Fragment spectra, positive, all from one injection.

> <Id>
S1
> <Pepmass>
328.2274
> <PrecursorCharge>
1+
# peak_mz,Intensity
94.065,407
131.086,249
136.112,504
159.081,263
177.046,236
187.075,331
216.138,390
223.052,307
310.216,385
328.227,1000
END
Ion C21H30NO2+, likely [M+H]+ of C21H29NO2; structure open. RT 6.5 min.
Peak assignments: 328.227 C21H30NO2+ (precursor); 310.216 C21H28NO+ (H2O lost); 216.138 C14H18NO+ (C7H12O lost); 187.075 C12H11O2+ (C9H19N lost); 159.081 C11H11O+ (C10H19NO lost); 136.112 C9H14N+ (C12H16O2 lost); 131.086 C10H11+ (C11H19NO2 lost); 94.065 C6H8N+

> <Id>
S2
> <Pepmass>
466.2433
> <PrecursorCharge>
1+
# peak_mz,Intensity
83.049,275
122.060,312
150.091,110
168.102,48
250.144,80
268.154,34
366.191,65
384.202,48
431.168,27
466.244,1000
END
Composition C24H36NO8+; not identified further. RT 6.6 min.
Peak assignments: 466.244 C24H36NO8+ (precursor); 384.202 C19H30NO7+ (C5H6O lost); 366.191 C19H28NO6+ (C5H8O2 lost); 268.154 C14H22NO4+ (C10H14O4 lost); 250.144 C14H20NO3+; 168.102 C9H14NO2+; 150.091 C9H12NO+; 122.060 C7H8NO+; 83.049 C5H7O+

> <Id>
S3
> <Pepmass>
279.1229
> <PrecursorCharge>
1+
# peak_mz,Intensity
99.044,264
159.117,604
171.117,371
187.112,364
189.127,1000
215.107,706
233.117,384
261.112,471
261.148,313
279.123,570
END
Ion C15H19O5+, likely [M+H]+ of C15H18O5; structure open. RT 6.7 min.
Peak assignments: 279.123 C15H19O5+ (precursor); 261.112 C15H17O4+ (H2O lost); 233.117 C14H17O3+ (CH2O2 lost); 215.107 C14H15O2+ (CH2O2 + H2O lost); 189.127 C13H17O+ (C2H2O4 lost); 187.112 C13H15O+ (C2H4O4 lost); 171.117 C13H15+ (C2H4O5 lost); 159.117 C12H15+ (C3H4O5 lost); 99.044 C5H7O2+ (C10H12O3 lost)

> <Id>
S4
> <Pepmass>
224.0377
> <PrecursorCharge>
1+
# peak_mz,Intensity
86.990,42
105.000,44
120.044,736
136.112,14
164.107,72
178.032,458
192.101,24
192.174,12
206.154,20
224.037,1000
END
C10H9NO3S, seen as [M+H]+; assigned to Dihydroaeruginoic acid, O=C(O)C1CSC(c2ccccc2O)=N1. RT 6.7 min.
Ranked candidates for C10H9NO3S [M+H]+: Dihydroaeruginoic acid, O=C(O)C1CSC(c2ccccc2O)=N1 0.91; something else 0.09
Peak assignments: 224.037 C10H10NO3S+ (precursor); 178.032 C9H8NOS+ (CH2O2 lost); 120.044 C7H6NO+ (C3H4O2S lost); 105.000 C3H5O2S+ (C7H5NO lost); 86.990 C3H3OS+ (C7H7NO2 lost)

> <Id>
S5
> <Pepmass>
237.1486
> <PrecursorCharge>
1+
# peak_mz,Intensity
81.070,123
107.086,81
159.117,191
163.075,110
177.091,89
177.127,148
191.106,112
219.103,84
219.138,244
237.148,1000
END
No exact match. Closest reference: Dihydroartemisinin, CC1CCC2C(C)C(O)OC3OC4(C)CCC1C32OO4 ([M+H-2H2O]+ 249.1485), shifted by -12.0000 (-C). Ion formula C14H21O3+. The scaffold is a hypothesis. RT 6.8 min.
Peak assignments: 237.148 C14H21O3+ (precursor); 219.138 C14H19O2+ (H2O lost); 191.106 C12H15O2+ (C2H6O lost); 177.127 C12H17O+ (C2H4O2 lost); 159.117 C12H15+ (C2H6O3 lost); 107.086 C8H11+ (C6H10O3 lost); 81.070 C6H9+ (C8H12O3 lost)

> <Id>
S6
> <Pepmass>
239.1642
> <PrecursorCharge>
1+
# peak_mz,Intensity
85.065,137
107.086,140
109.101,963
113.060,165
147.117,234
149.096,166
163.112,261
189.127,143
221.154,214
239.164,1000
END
Composition C14H23O3+; not identified further. RT 6.8 min.
Peak assignments: 239.164 C14H23O3+ (precursor); 221.154 C14H21O2+ (H2O lost); 189.127 C13H17O+ (CH6O2 lost); 163.112 C11H15O+ (C3H8O2 lost); 149.096 C10H13O+ (C4H10O2 lost); 147.117 C11H15+ (C3H8O3 lost); 113.060 C6H9O2+ (C8H14O lost); 109.101 C8H13+ (C6H10O3 lost); 107.086 C8H11+ (C6H12O3 lost); 85.065 C5H9O+ (C9H14O2 lost)

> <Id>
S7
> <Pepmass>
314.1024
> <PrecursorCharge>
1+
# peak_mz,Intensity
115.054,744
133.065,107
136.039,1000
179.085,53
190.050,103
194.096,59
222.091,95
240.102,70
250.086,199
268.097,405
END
Composition C17H16NO5+; not identified further. RT 6.8 min.
Peak assignments: 268.097 C16H14NO3+ (CH2O2 lost); 250.086 C16H12NO2+ (CH2O2 + H2O lost); 240.102 C15H14NO2+ (C2H2O3 lost); 222.091 C15H12NO+ (C2H4O4 lost); 194.096 C14H12N+ (C3H4O5 lost); 190.050 C10H8NO3+ (C7H8O2 lost); 179.085 C14H11+ (C3H5NO5 lost); 136.039 C7H6NO2+ (C10H10O3 lost); 133.065 C9H9O+ (C8H7NO4 lost); 115.054 C9H7+ (C8H9NO5 lost)

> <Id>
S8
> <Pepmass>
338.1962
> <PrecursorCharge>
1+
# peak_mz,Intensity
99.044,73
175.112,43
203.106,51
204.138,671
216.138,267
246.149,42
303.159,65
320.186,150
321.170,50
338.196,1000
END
Composition C18H28NO5+; not identified further. RT 6.8 min.
Peak assignments: 338.196 C18H28NO5+ (precursor); 321.170 C18H25O5+ (NH3 lost); 320.186 C18H26NO4+ (H2O lost); 303.159 C18H23O4+ (H2O + NH3 lost); 246.149 C15H20NO2+ (C3H8O3 lost); 216.138 C14H18NO+ (C4H10O4 lost); 204.138 C13H18NO+ (C5H10O4 lost); 203.106 C13H15O2+ (C5H13NO3 lost); 175.112 C12H15O+ (C6H13NO4 lost); 99.044 C5H7O2+

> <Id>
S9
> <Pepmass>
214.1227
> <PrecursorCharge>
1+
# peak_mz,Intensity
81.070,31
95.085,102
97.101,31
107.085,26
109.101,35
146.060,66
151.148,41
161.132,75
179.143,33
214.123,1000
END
Composition C14H16NO+; not identified further. RT 6.9 min.
Peak assignments: 214.123 C14H16NO+ (precursor); 146.060 C9H8NO+ (C5H8 lost); 109.101 C8H13+ (C6H3NO lost); 107.085 C8H11+ (C6H5NO lost); 95.085 C7H11+ (C7H5NO lost); 81.070 C6H9+ (C8H7NO lost)

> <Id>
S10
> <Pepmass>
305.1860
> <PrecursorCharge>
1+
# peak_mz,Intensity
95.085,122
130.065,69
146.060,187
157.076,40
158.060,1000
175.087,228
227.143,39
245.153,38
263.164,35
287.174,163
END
Ion C17H25N2O3+, likely [M+H]+ of C17H24N2O3; structure open. RT 6.9 min.
Peak assignments: 175.087 C10H11N2O+ (C7H14O2 lost); 158.060 C10H8NO+ (C7H17NO2 lost); 146.060 C9H8NO+ (C8H17NO2 lost); 130.065 C9H8N+ (C8H17NO3 lost); 95.085 C7H11+

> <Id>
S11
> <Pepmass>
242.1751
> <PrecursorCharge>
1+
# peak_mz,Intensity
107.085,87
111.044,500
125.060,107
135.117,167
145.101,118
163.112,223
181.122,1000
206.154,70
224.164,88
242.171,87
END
Composition C13H24NO3+; not identified further. RT 6.9 min.
Peak assignments: 224.164 C13H22NO2+ (H2O lost); 206.154 C13H20NO+ (2 H2O lost); 181.122 C11H17O2+ (C2H7NO lost); 163.112 C11H15O+ (C2H9NO2 lost); 145.101 C11H13+ (C2H11NO3 lost); 135.117 C10H15+ (C3H9NO3 lost); 125.060 C7H9O2+ (C6H15NO lost); 111.044 C6H7O2+ (C7H17NO lost); 107.085 C8H11+ (C5H13NO3 lost)

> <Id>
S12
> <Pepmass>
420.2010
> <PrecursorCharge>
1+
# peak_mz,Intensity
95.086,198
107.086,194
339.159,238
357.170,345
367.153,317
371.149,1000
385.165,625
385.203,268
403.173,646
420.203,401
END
Ion C22H30NO7+, likely [M+NH4]+ of C22H26O7; structure open. RT 6.9 min.
Peak assignments: 420.203 C22H30NO7+ (precursor); 385.165 C22H25O6+ (H2O + NH3 lost); 371.149 C21H23O6+ (CH7NO lost); 367.153 C22H23O5+ (2 H2O + NH3 lost); 357.170 C21H25O5+ (CH5NO2 lost); 339.159 C21H23O4+ (CH7NO3 lost); 107.086 C8H11+; 95.086 C7H11+

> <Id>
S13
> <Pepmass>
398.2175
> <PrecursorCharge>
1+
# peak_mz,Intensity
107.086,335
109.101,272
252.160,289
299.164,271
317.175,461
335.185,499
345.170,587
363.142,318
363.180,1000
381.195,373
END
Composition C20H32NO7+; not identified further. RT 7.0 min.
Peak assignments: 363.180 C20H27O6+ (H2O + NH3 lost); 345.170 C20H25O5+ (2 H2O + NH3 lost); 335.185 C19H27O5+ (CH5NO2 lost); 317.175 C19H25O4+ (CH7NO3 lost); 299.164 C19H23O3+ (CH9NO4 lost); 252.160 C14H22NO3+ (C6H10O4 lost); 109.101 C8H13+; 107.086 C8H11+

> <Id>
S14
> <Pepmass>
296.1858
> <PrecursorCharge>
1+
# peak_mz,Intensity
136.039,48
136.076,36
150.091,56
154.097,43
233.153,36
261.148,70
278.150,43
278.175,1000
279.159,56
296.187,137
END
Composition C16H26NO4+; not identified further. RT 7.0 min.
Peak assignments: 296.187 C16H26NO4+ (precursor); 279.159 C16H23O4+ (NH3 lost); 278.175 C16H24NO3+ (H2O lost); 261.148 C16H21O3+ (H2O + NH3 lost); 150.091 C9H12NO+ (C7H14O3 lost)

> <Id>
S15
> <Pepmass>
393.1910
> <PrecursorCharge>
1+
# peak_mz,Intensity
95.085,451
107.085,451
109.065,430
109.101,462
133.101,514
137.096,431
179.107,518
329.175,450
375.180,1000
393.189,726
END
Ion C21H29O7+, likely [M+H]+ of C21H28O7; structure open. RT 7.0 min.
Peak assignments: 393.189 C21H29O7+ (precursor); 375.180 C21H27O6+ (H2O lost); 329.175 C20H25O4+ (CH2O2 + H2O lost); 179.107 C11H15O2+; 137.096 C9H13O+; 109.101 C8H13+; 109.065 C7H9O+; 107.085 C8H11+; 95.085 C7H11+

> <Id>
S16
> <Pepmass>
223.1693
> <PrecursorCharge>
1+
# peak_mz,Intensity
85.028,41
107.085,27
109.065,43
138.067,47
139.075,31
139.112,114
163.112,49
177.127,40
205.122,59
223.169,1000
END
Ion C14H23O2+, likely [M+H]+ of C14H22O2; structure open. RT 7.1 min.
Peak assignments: 223.169 C14H23O2+ (precursor); 177.127 C12H17O+ (C2H6O lost); 163.112 C11H15O+ (C3H8O lost); 139.112 C9H15O+ (C5H8O lost); 139.075 C8H11O2+ (C6H12 lost); 138.067 C8H10O2+•; 109.065 C7H9O+ (C7H14O lost); 107.085 C8H11+ (C6H12O2 lost); 85.028 C4H5O2+ (C10H18 lost)

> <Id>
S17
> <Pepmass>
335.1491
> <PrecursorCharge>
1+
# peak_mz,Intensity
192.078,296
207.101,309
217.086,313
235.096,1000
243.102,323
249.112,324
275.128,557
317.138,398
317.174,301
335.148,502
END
Composition C18H23O6+; not identified further. RT 7.1 min.
Peak assignments: 335.148 C18H23O6+ (precursor); 317.138 C18H21O5+ (H2O lost); 275.128 C16H19O4+ (C2H4O2 lost); 249.112 C14H17O4+ (C4H6O2 lost); 243.102 C15H15O3+ (C3H8O3 lost); 235.096 C13H15O4+ (C5H8O2 lost); 217.086 C13H13O3+ (C5H10O3 lost); 207.101 C12H15O3+ (C6H8O3 lost); 192.078 C11H12O3+•

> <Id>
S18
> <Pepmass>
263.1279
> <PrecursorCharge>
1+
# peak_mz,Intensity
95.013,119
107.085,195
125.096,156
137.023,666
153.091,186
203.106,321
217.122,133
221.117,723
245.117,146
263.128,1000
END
Composition C15H19O4+; not identified further. RT 7.1 min.
Peak assignments: 263.128 C15H19O4+ (precursor); 245.117 C15H17O3+ (H2O lost); 221.117 C13H17O3+ (C2H2O lost); 217.122 C14H17O2+ (CH2O2 lost); 203.106 C13H15O2+ (C2H4O2 lost); 153.091 C9H13O2+ (C6H6O2 lost); 137.023 C7H5O3+ (C8H14O lost); 125.096 C8H13O+ (C7H6O3 lost); 107.085 C8H11+ (C7H8O4 lost); 95.013 C5H3O2+ (C10H16O2 lost)

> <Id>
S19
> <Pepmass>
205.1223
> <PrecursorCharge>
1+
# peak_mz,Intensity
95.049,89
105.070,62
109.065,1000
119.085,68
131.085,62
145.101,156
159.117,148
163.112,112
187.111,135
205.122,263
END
Composition C13H17O2+; not identified further. RT 7.1 min.
Peak assignments: 205.122 C13H17O2+ (precursor); 187.111 C13H15O+ (H2O lost); 163.112 C11H15O+ (C2H2O lost); 159.117 C12H15+ (CH2O2 lost); 145.101 C11H13+ (C2H4O2 lost); 131.085 C10H11+ (C3H6O2 lost); 119.085 C9H11+ (C4H6O2 lost); 109.065 C7H9O+ (C6H8O lost); 105.070 C8H9+ (C5H8O2 lost); 95.049 C6H7O+ (C7H10O lost)

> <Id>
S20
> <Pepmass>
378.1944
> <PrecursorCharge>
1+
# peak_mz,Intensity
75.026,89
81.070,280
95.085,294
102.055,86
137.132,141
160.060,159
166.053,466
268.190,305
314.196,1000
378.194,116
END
Ion C17H32NO6S+, likely [M+H]+ of C17H31NO6S; structure open. Likely class: Carboxylic acids and derivatives. RT 7.1 min.
Peak assignments: 378.194 C17H32NO6S+ (precursor); 314.196 C16H28NO5+ (CH4OS lost); 268.190 C15H26NO3+ (C2H6O3S lost); 166.053 C5H12NO3S+; 160.060 C6H10NO4+; 137.132 C10H17+; 102.055 C4H8NO2+; 95.085 C7H11+; 81.070 C6H9+; 75.026 C3H7S+

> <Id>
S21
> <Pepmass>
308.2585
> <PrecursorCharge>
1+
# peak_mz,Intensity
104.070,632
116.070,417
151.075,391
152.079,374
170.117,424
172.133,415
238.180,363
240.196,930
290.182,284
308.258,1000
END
Composition C19H34NO2+; not identified further. RT 7.2 min.
Peak assignments: 308.258 C19H34NO2+ (precursor); 240.196 C14H26NO2+ (C5H8 lost); 238.180 C14H24NO2+ (C5H10 lost); 172.133 C9H18NO2+ (C10H16 lost); 170.117 C9H16NO2+ (C10H18 lost); 151.075 C9H11O2+ (C10H23N lost); 116.070 C5H10NO2+ (C14H24 lost); 104.070 C4H10NO2+

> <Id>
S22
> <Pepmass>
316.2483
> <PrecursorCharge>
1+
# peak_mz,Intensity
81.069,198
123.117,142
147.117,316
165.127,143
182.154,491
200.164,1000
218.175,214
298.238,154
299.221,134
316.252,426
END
Composition C17H34NO4+; not identified further. RT 7.2 min.
Peak assignments: 299.221 C17H31O4+ (NH3 lost); 298.238 C17H32NO3+ (H2O lost); 218.175 C11H24NO3+ (C6H10O lost); 200.164 C11H22NO2+ (C6H12O2 lost); 182.154 C11H20NO+ (C6H14O3 lost); 165.127 C11H17O+ (C6H17NO3 lost); 147.117 C11H15+ (C6H19NO4 lost); 123.117 C9H15+ (C8H19NO4 lost); 81.069 C6H9+

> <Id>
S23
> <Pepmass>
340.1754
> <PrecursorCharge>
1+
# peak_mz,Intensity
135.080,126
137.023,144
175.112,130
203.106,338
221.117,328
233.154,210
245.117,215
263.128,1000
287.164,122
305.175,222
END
Ion C17H26NO6+, likely [M+NH4]+ of C17H22O6; structure open. RT 7.2 min.
Peak assignments: 263.128 C15H19O4+ (C2H7NO2 lost); 245.117 C15H17O3+ (C2H9NO3 lost); 233.154 C15H21O2+ (C2H5NO4 lost); 221.117 C13H17O3+ (C4H9NO3 lost); 203.106 C13H15O2+ (C4H11NO4 lost); 175.112 C12H15O+ (C5H11NO5 lost); 137.023 C7H5O3+; 135.080 C9H11O+

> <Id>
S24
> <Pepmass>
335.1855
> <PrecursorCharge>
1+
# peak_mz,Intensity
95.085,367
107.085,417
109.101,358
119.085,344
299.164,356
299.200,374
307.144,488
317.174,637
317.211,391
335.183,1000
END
Composition C19H27O5+; not identified further. RT 7.2 min.
Peak assignments: 335.183 C19H27O5+ (precursor); 317.174 C19H25O4+ (H2O lost); 299.164 C19H23O3+ (2 H2O lost); 119.085 C9H11+; 109.101 C8H13+; 107.085 C8H11+; 95.085 C7H11+

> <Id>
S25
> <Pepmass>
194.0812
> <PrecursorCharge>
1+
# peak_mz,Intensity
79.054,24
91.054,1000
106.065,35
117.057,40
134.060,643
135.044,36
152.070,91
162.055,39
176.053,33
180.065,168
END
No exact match. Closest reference: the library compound, O=C(O)CCN1Cc2ccccc2C1=O ([M+H]+ 206.0812), shifted by -12.0000 (-C). That gives C10H11NO3 ([M+H]+). The scaffold is a hypothesis. RT 7.3 min.
Peak assignments: 134.060 C8H8NO+ (C2H4O2 lost); 106.065 C7H8N+ (C3H4O3 lost); 91.054 C7H7+ (C3H5NO3 lost); 79.054 C6H7+ (C4H5NO3 lost)

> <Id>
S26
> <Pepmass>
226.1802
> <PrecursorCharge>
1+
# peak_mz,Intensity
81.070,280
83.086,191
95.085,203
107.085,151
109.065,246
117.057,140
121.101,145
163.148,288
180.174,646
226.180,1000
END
Composition C13H24NO2+; not identified further. Possibly formed in the source. RT 7.4 min.
Peak assignments: 226.180 C13H24NO2+ (precursor); 180.174 C12H22N+ (CH2O2 lost); 163.148 C12H19+ (CH5NO2 lost); 109.065 C7H9O+ (C6H15NO lost); 107.085 C8H11+ (C5H13NO2 lost); 95.085 C7H11+ (C6H13NO2 lost); 83.086 C6H11+ (C7H13NO2 lost); 81.070 C6H9+ (C7H15NO2 lost)

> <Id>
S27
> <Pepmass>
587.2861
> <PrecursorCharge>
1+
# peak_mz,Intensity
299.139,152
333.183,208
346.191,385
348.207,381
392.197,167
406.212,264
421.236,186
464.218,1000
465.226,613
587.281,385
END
Ion C33H39N4O6+, likely [M+H]+ of C33H38N4O6; structure open. RT 7.4 min.
Ranked candidates for C33H38N4O6 [M+H]+: C=CC1=C(C)C(Cc2[nH]c(C=c3[nH]c(=CC4=NC(=O)C(C)C4=CC)c(C)c3CCC(=O)O)c(CCC(=O)O)c2C)NC1=O 0.46; something else 0.54
Peak assignments: 587.281 C33H39N4O6+ (precursor); 464.218 C26H30N3O5+ (C7H9NO lost); 406.212 C24H28N3O3+ (C9H11NO3 lost); 392.197 C23H26N3O3+ (C10H13NO3 lost); 348.207 C22H26N3O+; 346.191 C22H24N3O+; 333.183 C21H23N3O+•; 299.139 C17H19N2O3+

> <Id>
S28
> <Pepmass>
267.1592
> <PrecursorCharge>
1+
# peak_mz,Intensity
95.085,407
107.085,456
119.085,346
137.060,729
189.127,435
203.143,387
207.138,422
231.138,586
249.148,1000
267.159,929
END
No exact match. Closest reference: parthenolide, C=C1C(=O)OC2C1CCC(C)=CCCC1(C)OC21 ([M+H]+ 249.1485), shifted by +18.0106 (+H2O). Ion formula C15H23O4+. Treat the relationship as a lead only. RT 7.4 min.
Peak assignments: 267.159 C15H23O4+ (precursor); 249.148 C15H21O3+ (H2O lost); 231.138 C15H19O2+ (2 H2O lost); 207.138 C13H19O2+ (C2H4O2 lost); 203.143 C14H19O+ (CH2O2 + H2O lost); 189.127 C13H17O+ (C2H6O3 lost); 137.060 C8H9O2+ (C7H14O2 lost); 119.085 C9H11+ (C6H12O4 lost); 107.085 C8H11+ (C7H12O4 lost); 95.085 C7H11+ (C8H12O4 lost)

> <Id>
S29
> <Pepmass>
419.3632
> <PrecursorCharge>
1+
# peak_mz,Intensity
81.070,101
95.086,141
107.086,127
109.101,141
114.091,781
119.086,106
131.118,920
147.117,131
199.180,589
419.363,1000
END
Ion C26H47N2O2+, likely [M+H]+ of C26H46N2O2; structure open. RT 7.5 min.
Peak assignments: 419.363 C26H47N2O2+ (precursor); 199.180 C11H23N2O+; 147.117 C11H15+; 131.118 C6H15N2O+; 119.086 C9H11+; 114.091 C6H12NO+; 109.101 C8H13+; 107.086 C8H11+; 95.086 C7H11+; 81.070 C6H9+

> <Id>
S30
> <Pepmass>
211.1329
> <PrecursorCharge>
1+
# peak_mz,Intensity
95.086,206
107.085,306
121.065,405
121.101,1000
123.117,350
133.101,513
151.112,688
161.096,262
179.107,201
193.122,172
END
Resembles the [M+H]+ spectrum of Walleminone (C=C1CC(O)C(O)C(C)C(=O)CC2C1CC2(C)C, m/z 253.1798); the precursor differs by -C3H6. So [M+H]+ of C12H18O3. The formula is firmer than the structure. RT 7.5 min.
Peak assignments: 193.122 C12H17O2+ (H2O lost); 179.107 C11H15O2+ (CH4O lost); 161.096 C11H13O+ (CH6O2 lost); 151.112 C10H15O+ (C2H4O2 lost); 123.117 C9H15+ (C3H4O3 lost); 121.065 C8H9O+ (C4H10O2 lost); 107.085 C8H11+ (C4H8O3 lost); 95.086 C7H11+ (C5H8O3 lost)

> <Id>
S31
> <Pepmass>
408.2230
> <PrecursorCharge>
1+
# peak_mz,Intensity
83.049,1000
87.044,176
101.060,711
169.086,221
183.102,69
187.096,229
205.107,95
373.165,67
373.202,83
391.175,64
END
Ion C18H34NO9+, likely [M+NH4]+ of C18H30O9; structure open. Likely class: Carboxylic acids and derivatives. RT 7.6 min.
Peak assignments: 205.107 C9H17O5+; 187.096 C9H15O4+; 183.102 C10H15O3+; 169.086 C9H13O3+; 101.060 C5H9O2+; 87.044 C4H7O2+; 83.049 C5H7O+

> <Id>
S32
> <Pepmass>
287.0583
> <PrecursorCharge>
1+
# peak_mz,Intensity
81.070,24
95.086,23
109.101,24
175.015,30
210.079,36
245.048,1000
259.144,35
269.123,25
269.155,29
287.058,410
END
Composition C15H12ClN2O2+; not identified further. RT 7.6 min.
Peak assignments: 287.058 C15H12ClN2O2+ (precursor); 245.048 C13H10ClN2O+ (C2H2O lost)

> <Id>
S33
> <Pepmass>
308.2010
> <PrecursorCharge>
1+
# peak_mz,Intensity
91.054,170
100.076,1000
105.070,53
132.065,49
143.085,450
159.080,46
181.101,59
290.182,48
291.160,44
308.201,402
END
Composition C21H26NO+; not identified further. RT 7.6 min.
Ranked candidates for C21H27NO2 [M+H-H2O]+: CCC(=O)N(C)CC(C)C(O)(Cc1ccccc1)c1ccccc1 0.04; 3-methyl-4-morpholin-4-yl-1,2-diphenylbutan-2-ol, CC(CN1CCOCC1)C(O)(Cc1ccccc1)c1ccccc1 0.03; Norpropoxyphene, CCC(=O)OC(Cc1ccccc1)(c1ccccc1)C(C)CNC 0.03; something else 0.90
Peak assignments: 308.201 C21H26NO+ (precursor); 181.101 C14H13+ (C7H13NO lost); 159.080 C11H11O+ (C10H15N lost); 143.085 C11H11+ (C10H15NO lost); 105.070 C8H9+; 100.076 C5H10NO+; 91.054 C7H7+

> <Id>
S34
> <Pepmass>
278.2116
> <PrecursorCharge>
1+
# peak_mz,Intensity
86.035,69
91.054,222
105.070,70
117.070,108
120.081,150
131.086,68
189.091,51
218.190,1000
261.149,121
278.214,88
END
Ion C17H28NO2+, likely [M+H]+ of C17H27NO2; structure open. RT 7.6 min.
Ranked candidates for C17H27NO2 [M+H]+: CCCCCCC(O)C(Cc1ccccc1)NC(C)=O (in silico) 0.12; something else 0.88
Peak assignments: 278.214 C17H28NO2+ (precursor); 218.190 C15H24N+ (C2H4O2 lost); 131.086 C10H11+ (C7H17NO2 lost); 120.081 C8H10N+ (C9H18O2 lost); 117.070 C9H9+ (C8H19NO2 lost); 105.070 C8H9+ (C9H19NO2 lost); 91.054 C7H7+ (C10H21NO2 lost)

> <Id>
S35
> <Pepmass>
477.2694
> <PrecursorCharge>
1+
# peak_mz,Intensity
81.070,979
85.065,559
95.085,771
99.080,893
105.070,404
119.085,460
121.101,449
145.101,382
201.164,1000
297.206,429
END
Ion C23H41O10+, likely [M+H]+ of C23H40O10; structure open. RT 7.6 min.
Peak assignments: 297.206 C17H29O4+ (C6H12O6 lost); 201.164 C15H21+; 145.101 C11H13+; 119.085 C9H11+; 105.070 C8H9+; 99.080 C6H11O+; 95.085 C7H11+; 85.065 C5H9O+; 81.070 C6H9+

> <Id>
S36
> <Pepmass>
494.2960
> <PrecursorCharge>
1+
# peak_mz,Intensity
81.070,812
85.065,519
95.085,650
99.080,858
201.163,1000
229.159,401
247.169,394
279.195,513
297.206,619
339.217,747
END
Ion C23H44NO10+, likely [M+NH4]+ of C23H40O10; structure open. RT 7.7 min.
Peak assignments: 297.206 C17H29O4+ (C6H15NO6 lost); 247.169 C16H23O2+; 229.159 C16H21O+; 201.163 C15H21+; 99.080 C6H11O+; 95.085 C7H11+; 85.065 C5H9O+; 81.070 C6H9+

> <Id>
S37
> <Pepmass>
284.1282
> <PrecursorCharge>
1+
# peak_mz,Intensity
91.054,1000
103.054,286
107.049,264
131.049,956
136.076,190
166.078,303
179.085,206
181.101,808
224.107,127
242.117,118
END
Ion C17H18NO3+, likely [M+H]+ of C17H17NO3; structure open. RT 7.7 min.
Peak assignments: 242.117 C15H16NO2+ (C2H2O lost); 224.107 C15H14NO+ (C2H4O2 lost); 181.101 C14H13+ (C3H5NO3 lost); 179.085 C14H11+ (C3H7NO3 lost); 166.078 C13H10+•; 136.076 C8H10NO+ (C9H8O2 lost); 131.049 C9H7O+ (C8H11NO2 lost); 107.049 C7H7O+ (C10H11NO2 lost); 103.054 C8H7+ (C9H11NO3 lost); 91.054 C7H7+ (C10H11NO3 lost)

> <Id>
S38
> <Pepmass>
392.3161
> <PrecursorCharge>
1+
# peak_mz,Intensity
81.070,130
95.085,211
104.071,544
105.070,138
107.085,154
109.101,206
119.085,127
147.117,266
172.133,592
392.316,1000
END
Level 3: related to the [M+H]+ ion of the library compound, CC(NCCCC(=O)O)C1CCC2C3CCC4CC(O)CCC4(C)C3CCC12C, with -CH2 (-14.0157 Da). Likely C24H41NO3, observed as [M+H]+. Treat the relationship as a lead only. RT 7.7 min.
Peak assignments: 392.316 C24H42NO3+ (precursor); 147.117 C11H15+; 119.085 C9H11+; 109.101 C8H13+; 107.085 C8H11+; 105.070 C8H9+; 104.071 C4H10NO2+; 95.085 C7H11+; 81.070 C6H9+

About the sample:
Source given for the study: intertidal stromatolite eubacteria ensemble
Instrument: Q Exactive
Extract: methanol (100%)
Method: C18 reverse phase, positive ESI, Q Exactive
Material: pool water (dissolved organic matter)
Setting: stromatolite barrage pool
Site: S8
Data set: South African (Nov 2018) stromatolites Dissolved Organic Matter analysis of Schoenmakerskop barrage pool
